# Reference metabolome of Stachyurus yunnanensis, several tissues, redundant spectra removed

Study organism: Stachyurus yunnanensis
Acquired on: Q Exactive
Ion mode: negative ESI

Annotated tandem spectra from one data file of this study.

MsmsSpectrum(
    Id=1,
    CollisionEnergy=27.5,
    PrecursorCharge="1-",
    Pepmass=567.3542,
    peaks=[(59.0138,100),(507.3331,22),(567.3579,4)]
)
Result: Ion formula C31H51O9-; adduct and structure open. Likely class: Steroids and steroid derivatives. Estimated probability 0.92.
Assigned peaks: m/z 59.0138 C2H3O2- | m/z 507.3331 C29H47O7- loss of C2H4O2 | m/z 567.3579 precursor

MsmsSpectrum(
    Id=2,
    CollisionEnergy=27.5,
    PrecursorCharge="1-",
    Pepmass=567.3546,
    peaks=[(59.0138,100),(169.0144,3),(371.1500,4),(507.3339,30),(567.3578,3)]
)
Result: Ion formula C31H51O9-; adduct and structure open. Estimated probability 0.92.
Assigned peaks: m/z 59.0138 C2H3O2- | m/z 507.3339 C29H47O7- loss of C2H4O2 | m/z 567.3578 precursor

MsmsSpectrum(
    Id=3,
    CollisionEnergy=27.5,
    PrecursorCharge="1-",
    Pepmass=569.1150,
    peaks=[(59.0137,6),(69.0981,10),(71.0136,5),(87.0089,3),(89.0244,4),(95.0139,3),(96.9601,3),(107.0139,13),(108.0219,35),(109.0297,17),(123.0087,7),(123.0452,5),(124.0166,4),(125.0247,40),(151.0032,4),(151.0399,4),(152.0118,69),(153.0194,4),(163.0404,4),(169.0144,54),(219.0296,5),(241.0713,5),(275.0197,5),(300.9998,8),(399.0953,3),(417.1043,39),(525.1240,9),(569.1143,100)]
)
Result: Ion C24H25O16-, likely [M-H]- of C24H26O16; structure open. Estimated probability 0.98.
Assigned peaks: m/z 59.0137 C2H3O2- | m/z 71.0136 C3H3O2- | m/z 87.0089 C3H3O3- | m/z 89.0244 C3H5O3- | m/z 95.0139 C5H3O2- | m/z 108.0219 C6H4O2-• | m/z 109.0297 C6H5O2- | m/z 123.0452 C7H7O2- | m/z 125.0247 C6H5O3- | m/z 151.0399 C8H7O3- | m/z 152.0118 C7H4O4-• | m/z 153.0194 C7H5O4- | m/z 163.0404 C9H7O3- | m/z 169.0144 C7H5O5- | m/z 219.0296 C11H7O5- | m/z 241.0713 C11H13O6- | m/z 275.0197 C13H7O7- | m/z 399.0953 C17H19O11- | m/z 417.1043 C17H21O12- | m/z 525.1240 C23H25O14- loss of CO2 | m/z 569.1143 precursor

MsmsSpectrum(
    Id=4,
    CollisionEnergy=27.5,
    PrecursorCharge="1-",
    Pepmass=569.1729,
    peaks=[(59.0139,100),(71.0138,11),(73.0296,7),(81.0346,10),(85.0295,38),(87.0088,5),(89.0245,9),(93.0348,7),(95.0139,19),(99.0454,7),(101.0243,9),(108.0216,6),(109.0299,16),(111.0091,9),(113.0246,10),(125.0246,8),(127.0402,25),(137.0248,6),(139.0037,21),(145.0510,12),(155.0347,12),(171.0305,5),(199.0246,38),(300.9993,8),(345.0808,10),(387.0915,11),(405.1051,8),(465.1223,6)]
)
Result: Ion C22H33O17-, likely [M-H]- of C22H34O17; structure open. Estimated probability 0.98.
Assigned peaks: m/z 59.0139 C2H3O2- | m/z 71.0138 C3H3O2- | m/z 73.0296 C3H5O2- | m/z 81.0346 C5H5O- | m/z 85.0295 C4H5O2- | m/z 87.0088 C3H3O3- | m/z 89.0245 C3H5O3- | m/z 93.0348 C6H5O- | m/z 95.0139 C5H3O2- | m/z 99.0454 C5H7O2- | m/z 101.0243 C4H5O3- | m/z 109.0299 C6H5O2- | m/z 111.0091 C5H3O3- | m/z 113.0246 C5H5O3- | m/z 125.0246 C6H5O3- | m/z 127.0402 C6H7O3- | m/z 137.0248 C7H5O3- | m/z 145.0510 C6H9O4- | m/z 155.0347 C7H7O4- | m/z 171.0305 C7H7O5- | m/z 199.0246 C8H7O6- | m/z 405.1051 C16H21O12-

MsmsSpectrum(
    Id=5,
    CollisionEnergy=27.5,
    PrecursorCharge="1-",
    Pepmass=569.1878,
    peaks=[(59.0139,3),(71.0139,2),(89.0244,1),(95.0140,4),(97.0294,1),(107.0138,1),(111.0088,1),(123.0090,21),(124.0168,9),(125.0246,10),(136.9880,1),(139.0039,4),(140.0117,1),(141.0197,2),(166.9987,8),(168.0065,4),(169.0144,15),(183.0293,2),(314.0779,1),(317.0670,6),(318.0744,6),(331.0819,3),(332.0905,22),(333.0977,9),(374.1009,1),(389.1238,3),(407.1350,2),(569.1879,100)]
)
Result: Ion C26H33O14-, likely [M-H]- of C26H34O14; structure open. Estimated probability 0.98.
Assigned peaks: m/z 59.0139 C2H3O2- | m/z 71.0139 C3H3O2- | m/z 89.0244 C3H5O3- | m/z 95.0140 C5H3O2- | m/z 97.0294 C5H5O2- | m/z 111.0088 C5H3O3- | m/z 124.0168 C6H4O3-• | m/z 125.0246 C6H5O3- | m/z 141.0197 C6H5O4- | m/z 168.0065 C7H4O5-• | m/z 169.0144 C7H5O5- | m/z 183.0293 C8H7O5- | m/z 317.0670 C16H13O7- | m/z 318.0744 C16H14O7-• | m/z 331.0819 C17H15O7- | m/z 332.0905 C17H16O7-• | m/z 333.0977 C17H17O7- | m/z 389.1238 C20H21O8- | m/z 407.1350 C20H23O9- | m/z 569.1879 precursor

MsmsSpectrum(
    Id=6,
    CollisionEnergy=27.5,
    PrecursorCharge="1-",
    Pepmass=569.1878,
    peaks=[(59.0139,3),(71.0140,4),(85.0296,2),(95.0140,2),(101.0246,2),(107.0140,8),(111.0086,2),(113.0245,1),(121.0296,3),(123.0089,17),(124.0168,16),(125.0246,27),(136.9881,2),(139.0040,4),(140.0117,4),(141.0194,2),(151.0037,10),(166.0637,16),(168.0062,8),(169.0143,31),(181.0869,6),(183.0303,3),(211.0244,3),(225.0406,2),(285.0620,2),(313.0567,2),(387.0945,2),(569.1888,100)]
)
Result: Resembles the [M-H]- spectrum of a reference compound (CC(C)(O)C=C1C(=O)C(C)(C)C(=O)C(C)(C)C1(O)OC1OC(COC(=O)c2cc(O)c(O)c(O)c2)C(O)C(O)C1O, m/z 583.2032); the precursor differs by -CH2. Likely C26H34O14, observed as [M-H]-. Most simply one CH2 fewer (demethylated form or lower homolog), position undetermined. The scaffold is a hypothesis.
Assigned peaks: m/z 59.0139 C2H3O2- | m/z 71.0140 C3H3O2- | m/z 85.0296 C4H5O2- | m/z 95.0140 C5H3O2- | m/z 101.0246 C4H5O3- | m/z 111.0086 C5H3O3- | m/z 113.0245 C5H5O3- | m/z 121.0296 C7H5O2- | m/z 124.0168 C6H4O3-• | m/z 125.0246 C6H5O3- | m/z 140.0117 C6H4O4-• | m/z 141.0194 C6H5O4- | m/z 168.0062 C7H4O5-• | m/z 169.0143 C7H5O5- | m/z 183.0303 C8H7O5- | m/z 211.0244 C9H7O6- | m/z 569.1888 precursor

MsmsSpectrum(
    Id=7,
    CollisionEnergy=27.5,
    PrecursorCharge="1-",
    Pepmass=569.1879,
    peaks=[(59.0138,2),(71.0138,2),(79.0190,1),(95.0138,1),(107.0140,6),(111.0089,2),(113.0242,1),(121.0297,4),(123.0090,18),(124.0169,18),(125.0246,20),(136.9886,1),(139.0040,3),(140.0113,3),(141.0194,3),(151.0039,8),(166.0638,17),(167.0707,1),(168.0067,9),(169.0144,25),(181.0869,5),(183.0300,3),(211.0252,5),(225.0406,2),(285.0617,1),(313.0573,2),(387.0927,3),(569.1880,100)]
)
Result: Ion C26H33O14-, likely [M-H]- of C26H34O14; structure open. Estimated probability 1.00.
Structure candidates for C26H34O14 [M-H]-, most likely first: COc1cc(CCCO)ccc1OC(CO)COC1OC(COC(=O)c2cc(O)c(O)c(O)c2)C(O)C(O)C1O (in silico) (15%) | other (85%)
Assigned peaks: m/z 59.0138 C2H3O2- | m/z 71.0138 C3H3O2- | m/z 79.0190 C5H3O- | m/z 95.0138 C5H3O2- | m/z 111.0089 C5H3O3- | m/z 113.0242 C5H5O3- | m/z 121.0297 C7H5O2- | m/z 124.0169 C6H4O3-• | m/z 125.0246 C6H5O3- | m/z 140.0113 C6H4O4-• | m/z 141.0194 C6H5O4- | m/z 166.0638 C9H10O3-• | m/z 167.0707 C9H11O3- | m/z 168.0067 C7H4O5-• | m/z 169.0144 C7H5O5- | m/z 181.0869 C10H13O3- | m/z 183.0300 C8H7O5- | m/z 211.0252 C9H7O6- | m/z 225.0406 C10H9O6- | m/z 285.0617 C12H13O8- | m/z 313.0573 C13H13O9- | m/z 387.0927 C16H19O11- | m/z 569.1880 precursor

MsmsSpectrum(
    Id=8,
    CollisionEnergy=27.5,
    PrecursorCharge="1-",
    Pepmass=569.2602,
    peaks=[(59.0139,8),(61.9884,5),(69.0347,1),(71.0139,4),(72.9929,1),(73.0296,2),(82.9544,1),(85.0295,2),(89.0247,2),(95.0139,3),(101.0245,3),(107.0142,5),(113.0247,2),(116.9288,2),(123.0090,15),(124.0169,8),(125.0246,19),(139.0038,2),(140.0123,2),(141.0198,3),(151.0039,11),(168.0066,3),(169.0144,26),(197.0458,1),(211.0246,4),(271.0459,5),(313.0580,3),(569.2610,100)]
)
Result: Ion formula C28H41O12-; adduct and structure open. Estimated probability 0.96.
Assigned peaks: m/z 59.0139 C2H3O2- | m/z 69.0347 C4H5O- | m/z 71.0139 C3H3O2- | m/z 72.9929 C2HO3- | m/z 73.0296 C3H5O2- | m/z 85.0295 C4H5O2- | m/z 89.0247 C3H5O3- | m/z 95.0139 C5H3O2- | m/z 101.0245 C4H5O3- | m/z 113.0247 C5H5O3- | m/z 124.0169 C6H4O3-• | m/z 125.0246 C6H5O3- | m/z 141.0198 C6H5O4- | m/z 168.0066 C7H4O5-• | m/z 169.0144 C7H5O5- | m/z 197.0458 C9H9O5- | m/z 211.0246 C9H7O6- | m/z 271.0459 C11H11O8- | m/z 313.0580 C13H13O9- | m/z 569.2610 precursor

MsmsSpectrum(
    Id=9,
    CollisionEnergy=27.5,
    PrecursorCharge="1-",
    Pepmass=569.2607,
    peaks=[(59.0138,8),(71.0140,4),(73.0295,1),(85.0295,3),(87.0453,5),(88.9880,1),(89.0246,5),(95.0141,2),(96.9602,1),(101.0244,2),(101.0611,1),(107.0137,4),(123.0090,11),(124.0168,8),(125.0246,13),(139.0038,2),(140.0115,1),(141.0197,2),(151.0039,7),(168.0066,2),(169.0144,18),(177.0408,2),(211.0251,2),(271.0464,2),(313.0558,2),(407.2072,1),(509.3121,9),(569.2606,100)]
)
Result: Ion C28H41O12-, likely [M-H]- of C28H42O12; structure open. Estimated probability 0.93.
Assigned peaks: m/z 59.0138 C2H3O2- | m/z 71.0140 C3H3O2- | m/z 73.0295 C3H5O2- | m/z 85.0295 C4H5O2- | m/z 87.0453 C4H7O2- | m/z 88.9880 C2HO4- | m/z 89.0246 C3H5O3- | m/z 95.0141 C5H3O2- | m/z 101.0244 C4H5O3- | m/z 101.0611 C5H9O2- | m/z 124.0168 C6H4O3-• | m/z 125.0246 C6H5O3- | m/z 141.0197 C6H5O4- | m/z 168.0066 C7H4O5-• | m/z 169.0144 C7H5O5- | m/z 177.0408 C6H9O6- | m/z 211.0251 C9H7O6- | m/z 271.0464 C11H11O8- | m/z 313.0558 C13H13O9- | m/z 407.2072 C22H31O7- | m/z 569.2606 precursor

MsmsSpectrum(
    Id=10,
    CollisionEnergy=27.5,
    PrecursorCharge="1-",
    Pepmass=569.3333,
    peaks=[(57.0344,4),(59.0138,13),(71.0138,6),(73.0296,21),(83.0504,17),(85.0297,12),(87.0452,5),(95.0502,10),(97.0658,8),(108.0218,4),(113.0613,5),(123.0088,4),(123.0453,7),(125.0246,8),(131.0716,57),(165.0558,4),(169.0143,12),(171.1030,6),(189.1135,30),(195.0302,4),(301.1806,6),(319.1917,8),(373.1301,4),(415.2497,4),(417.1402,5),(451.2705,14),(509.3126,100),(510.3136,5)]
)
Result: Ion formula C30H49O10-; adduct and structure open. Likely class: Steroids and steroid derivatives. Estimated probability 0.99.
Assigned peaks: m/z 57.0344 C3H5O- | m/z 59.0138 C2H3O2- | m/z 71.0138 C3H3O2- | m/z 73.0296 C3H5O2- | m/z 83.0504 C5H7O- | m/z 85.0297 C4H5O2- | m/z 87.0452 C4H7O2- | m/z 95.0502 C6H7O- | m/z 97.0658 C6H9O- | m/z 113.0613 C6H9O2- | m/z 123.0453 C7H7O2- | m/z 125.0246 C6H5O3- | m/z 131.0716 C6H11O3- | m/z 169.0143 C7H5O5- | m/z 171.1030 C9H15O3- | m/z 189.1135 C9H17O4- | m/z 301.1806 C19H25O3- | m/z 319.1917 C19H27O4- | m/z 451.2705 C25H39O7- | m/z 509.3126 C28H45O8- loss of C2H4O2

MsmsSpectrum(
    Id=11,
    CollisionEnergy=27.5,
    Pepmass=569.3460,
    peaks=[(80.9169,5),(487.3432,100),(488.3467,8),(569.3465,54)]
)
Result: Unassigned.

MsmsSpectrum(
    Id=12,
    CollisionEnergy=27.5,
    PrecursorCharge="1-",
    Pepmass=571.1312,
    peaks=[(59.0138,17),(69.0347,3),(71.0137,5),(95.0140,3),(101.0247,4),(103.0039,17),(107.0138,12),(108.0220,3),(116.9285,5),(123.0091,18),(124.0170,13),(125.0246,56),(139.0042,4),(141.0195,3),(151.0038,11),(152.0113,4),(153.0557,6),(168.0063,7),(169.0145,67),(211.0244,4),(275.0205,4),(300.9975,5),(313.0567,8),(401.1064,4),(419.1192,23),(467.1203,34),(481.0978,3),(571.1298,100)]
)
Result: Ion C24H27O16-, likely [M-H]- of C24H28O16; structure open. Estimated probability 0.97.
Assigned peaks: m/z 59.0138 C2H3O2- | m/z 69.0347 C4H5O- | m/z 71.0137 C3H3O2- | m/z 95.0140 C5H3O2- | m/z 101.0247 C4H5O3- | m/z 103.0039 C3H3O4- | m/z 124.0170 C6H4O3-• | m/z 125.0246 C6H5O3- | m/z 141.0195 C6H5O4- | m/z 153.0557 C8H9O3- | m/z 169.0145 C7H5O5- | m/z 211.0244 C9H7O6- | m/z 275.0205 C13H7O7- | m/z 313.0567 C13H13O9- | m/z 419.1192 C17H23O12- | m/z 467.1203 C21H23O12- | m/z 481.0978 C21H21O13- loss of C3H6O3 | m/z 571.1298 precursor

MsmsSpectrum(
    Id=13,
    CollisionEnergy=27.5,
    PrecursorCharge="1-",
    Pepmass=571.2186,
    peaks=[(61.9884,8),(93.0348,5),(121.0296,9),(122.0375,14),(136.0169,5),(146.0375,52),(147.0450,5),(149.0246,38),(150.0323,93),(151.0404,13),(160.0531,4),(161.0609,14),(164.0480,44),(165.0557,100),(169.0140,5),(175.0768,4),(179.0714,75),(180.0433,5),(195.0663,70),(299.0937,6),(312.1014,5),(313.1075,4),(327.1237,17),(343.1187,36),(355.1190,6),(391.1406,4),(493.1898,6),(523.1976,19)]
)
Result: Ion C30H35O11-, likely [M-H]- of C30H36O11; structure open. Estimated probability 0.98.
Assigned peaks: m/z 93.0348 C6H5O- | m/z 121.0296 C7H5O2- | m/z 122.0375 C7H6O2-• | m/z 146.0375 C9H6O2-• | m/z 147.0450 C9H7O2- | m/z 149.0246 C8H5O3- | m/z 150.0323 C8H6O3-• | m/z 151.0404 C8H7O3- | m/z 161.0609 C10H9O2- | m/z 164.0480 C9H8O3-• | m/z 165.0557 C9H9O3- | m/z 169.0140 C7H5O5- | m/z 175.0768 C11H11O2- | m/z 179.0714 C10H11O3- | m/z 195.0663 C10H11O4- | m/z 299.0937 C17H15O5- | m/z 327.1237 C19H19O5- | m/z 343.1187 C19H19O6- | m/z 355.1190 C20H19O6- | m/z 391.1406 C20H23O8- | m/z 523.1976 C29H31O9- loss of CH4O2

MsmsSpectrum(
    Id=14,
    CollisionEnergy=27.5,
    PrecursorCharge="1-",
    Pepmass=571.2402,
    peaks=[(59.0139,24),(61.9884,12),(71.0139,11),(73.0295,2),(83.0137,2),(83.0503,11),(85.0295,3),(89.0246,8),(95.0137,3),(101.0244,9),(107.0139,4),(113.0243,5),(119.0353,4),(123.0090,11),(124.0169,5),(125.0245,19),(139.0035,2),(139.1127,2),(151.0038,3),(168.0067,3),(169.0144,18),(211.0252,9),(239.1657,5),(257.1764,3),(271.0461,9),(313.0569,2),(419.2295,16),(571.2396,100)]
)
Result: Ion formula C27H39O13-; adduct and structure open. Estimated probability 1.00.
Assigned peaks: m/z 59.0139 C2H3O2- | m/z 71.0139 C3H3O2- | m/z 73.0295 C3H5O2- | m/z 83.0137 C4H3O2- | m/z 83.0503 C5H7O- | m/z 85.0295 C4H5O2- | m/z 89.0246 C3H5O3- | m/z 95.0137 C5H3O2- | m/z 101.0244 C4H5O3- | m/z 113.0243 C5H5O3- | m/z 119.0353 C4H7O4- | m/z 124.0169 C6H4O3-• | m/z 125.0245 C6H5O3- | m/z 139.1127 C9H15O- | m/z 168.0067 C7H4O5-• | m/z 169.0144 C7H5O5- | m/z 211.0252 C9H7O6- | m/z 239.1657 C14H23O3- | m/z 257.1764 C14H25O4- | m/z 271.0461 C11H11O8- | m/z 313.0569 C13H13O9- | m/z 419.2295 C20H35O9- | m/z 571.2396 precursor

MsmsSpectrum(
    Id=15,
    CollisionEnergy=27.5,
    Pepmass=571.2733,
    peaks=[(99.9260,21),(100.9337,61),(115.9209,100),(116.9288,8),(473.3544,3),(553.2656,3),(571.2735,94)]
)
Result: Unassigned.

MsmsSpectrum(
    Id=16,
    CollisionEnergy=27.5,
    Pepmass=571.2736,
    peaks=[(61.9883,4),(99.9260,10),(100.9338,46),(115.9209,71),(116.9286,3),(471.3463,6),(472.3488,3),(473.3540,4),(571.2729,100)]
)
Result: Unassigned.

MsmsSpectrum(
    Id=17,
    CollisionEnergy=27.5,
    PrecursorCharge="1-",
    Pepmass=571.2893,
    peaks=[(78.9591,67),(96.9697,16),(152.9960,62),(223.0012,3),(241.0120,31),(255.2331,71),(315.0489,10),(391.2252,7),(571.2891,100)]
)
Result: [M-H]- of LPI 16:0, C25H49O12P (rule-based lipid annotation).
Assigned peaks: m/z 78.9591 O3P- | m/z 96.9697 H2O4P- | m/z 152.9960 C3H6O5P- | m/z 223.0012 C6H8O7P- | m/z 241.0120 C6H10O8P- | m/z 255.2331 C16H31O2- | m/z 315.0489 C9H16O10P- | m/z 391.2252 C19H36O6P- | m/z 571.2891 precursor

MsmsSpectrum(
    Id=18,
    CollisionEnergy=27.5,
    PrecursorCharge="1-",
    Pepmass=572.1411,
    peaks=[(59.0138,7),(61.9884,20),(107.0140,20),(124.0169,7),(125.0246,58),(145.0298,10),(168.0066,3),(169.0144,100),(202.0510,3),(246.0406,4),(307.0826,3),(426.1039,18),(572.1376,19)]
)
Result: Ion formula C27H26NO13-; adduct and structure open. Estimated probability 1.00.
Assigned peaks: m/z 59.0138 C2H3O2- | m/z 125.0246 C6H5O3- | m/z 145.0298 C9H5O2- | m/z 169.0144 C7H5O5- | m/z 246.0406 C12H8NO5- | m/z 426.1039 C18H20NO11- | m/z 572.1376 precursor

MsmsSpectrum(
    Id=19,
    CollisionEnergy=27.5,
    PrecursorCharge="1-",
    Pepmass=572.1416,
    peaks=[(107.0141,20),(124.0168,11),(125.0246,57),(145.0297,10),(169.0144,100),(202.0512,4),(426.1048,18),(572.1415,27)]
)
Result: Ion C27H26NO13-, likely [M-H]- of C27H27NO13; structure open. Estimated probability 1.00.
Assigned peaks: m/z 124.0168 C6H4O3-• | m/z 125.0246 C6H5O3- | m/z 145.0297 C9H5O2- | m/z 169.0144 C7H5O5- | m/z 202.0512 C11H8NO3- | m/z 426.1048 C18H20NO11- | m/z 572.1415 precursor

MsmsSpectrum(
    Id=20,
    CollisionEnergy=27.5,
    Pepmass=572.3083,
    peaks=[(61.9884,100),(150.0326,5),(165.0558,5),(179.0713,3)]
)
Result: No confident match or formula.

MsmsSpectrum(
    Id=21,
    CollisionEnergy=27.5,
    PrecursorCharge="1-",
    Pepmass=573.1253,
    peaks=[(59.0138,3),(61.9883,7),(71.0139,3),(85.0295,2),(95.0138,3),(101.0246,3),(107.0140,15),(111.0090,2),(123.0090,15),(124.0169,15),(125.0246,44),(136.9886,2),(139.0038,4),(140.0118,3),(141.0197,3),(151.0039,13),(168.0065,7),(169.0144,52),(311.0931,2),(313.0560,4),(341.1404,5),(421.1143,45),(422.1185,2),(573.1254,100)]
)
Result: Ion formula C27H25O14-; adduct and structure open. Estimated probability 0.99.
Assigned peaks: m/z 59.0138 C2H3O2- | m/z 71.0139 C3H3O2- | m/z 95.0138 C5H3O2- | m/z 101.0246 C4H5O3- | m/z 111.0090 C5H3O3- | m/z 124.0169 C6H4O3-• | m/z 125.0246 C6H5O3- | m/z 141.0197 C6H5O4- | m/z 168.0065 C7H4O5-• | m/z 169.0144 C7H5O5- | m/z 313.0560 C13H13O9- | m/z 341.1404 C20H21O5- | m/z 421.1143 C20H21O10- | m/z 573.1254 precursor

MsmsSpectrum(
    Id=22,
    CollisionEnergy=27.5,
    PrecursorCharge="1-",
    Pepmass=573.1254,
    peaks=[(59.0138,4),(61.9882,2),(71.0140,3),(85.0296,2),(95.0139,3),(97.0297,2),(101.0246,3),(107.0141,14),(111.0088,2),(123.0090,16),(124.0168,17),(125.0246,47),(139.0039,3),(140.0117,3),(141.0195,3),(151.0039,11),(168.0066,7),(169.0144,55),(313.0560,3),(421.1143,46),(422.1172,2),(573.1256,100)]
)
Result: Ion formula C27H25O14-; adduct and structure open. Estimated probability 0.99.
Assigned peaks: m/z 59.0138 C2H3O2- | m/z 71.0140 C3H3O2- | m/z 95.0139 C5H3O2- | m/z 101.0246 C4H5O3- | m/z 124.0168 C6H4O3-• | m/z 125.0246 C6H5O3- | m/z 141.0195 C6H5O4- | m/z 168.0066 C7H4O5-• | m/z 169.0144 C7H5O5- | m/z 313.0560 C13H13O9- | m/z 421.1143 C20H21O10- | m/z 573.1256 precursor
